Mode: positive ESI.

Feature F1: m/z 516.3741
{"mz_values": [57.0344, 59.0500, 73.0291, 75.0447, 81.0704, 99.0809, 100.1124, 115.0756, 117.0911, 133.0858, 173.1177, 499.3478, 500.3520, 516.3779], "intensity_values": [67.4, 100.0, 16.8, 29.6, 9.0, 13.7, 20.0, 26.3, 14.9, 30.1, 8.4, 91.4, 22.2, 15.8], "assignment": ["C3H5O+", "C3H7O+", "C3H5O2+", "C3H7O2+", "C6H9+", "C6H11O+", "", "C6H11O2+", "C6H13O2+", "C6H13O3+", "C9H17O3+", "C24H51O10+ loss of NH3", "", "C24H54NO10+ (precursor)"]}
Call: Composition C24H54NO10+; not identified further. Eluted at 8.1 min.

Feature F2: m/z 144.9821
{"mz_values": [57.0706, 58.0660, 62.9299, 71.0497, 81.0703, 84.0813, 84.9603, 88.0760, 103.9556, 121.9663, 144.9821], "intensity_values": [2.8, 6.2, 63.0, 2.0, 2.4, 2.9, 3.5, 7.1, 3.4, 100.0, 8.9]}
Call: No confident match or formula. Eluted at 7.9 min.

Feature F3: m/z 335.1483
{"mz_values": [67.0550, 91.0547, 95.0861, 100.1126, 105.0702, 113.0599, 192.0782, 207.1012, 217.0858, 235.0961, 249.1114, 275.1277, 317.1380, 335.1486], "intensity_values": [18.6, 23.0, 19.3, 24.3, 21.7, 22.3, 18.5, 30.8, 20.5, 100.0, 41.8, 31.9, 38.1, 80.7], "assignment": ["C5H7+", "C7H7+", "C7H11+", "", "C8H9+", "C6H9O2+", "C11H12O3+•", "C12H15O3+ loss of C6H8O3", "C13H13O3+ loss of C5H10O3", "C13H15O4+ loss of C5H8O2", "", "C16H19O4+ loss of C2H4O2", "", "C18H23O6+ (precursor)"]}
Call: Composition C18H23O6+; not identified further. Eluted at 8.0 min.

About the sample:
Source given for the study: Water
Preparation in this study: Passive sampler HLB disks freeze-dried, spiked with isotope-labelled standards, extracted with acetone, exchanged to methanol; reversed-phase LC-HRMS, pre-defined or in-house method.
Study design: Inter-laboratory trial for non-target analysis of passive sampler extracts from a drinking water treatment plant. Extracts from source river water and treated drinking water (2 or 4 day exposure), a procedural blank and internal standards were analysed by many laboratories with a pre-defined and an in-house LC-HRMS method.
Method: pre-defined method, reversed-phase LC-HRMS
Material: river water passive sampler extract
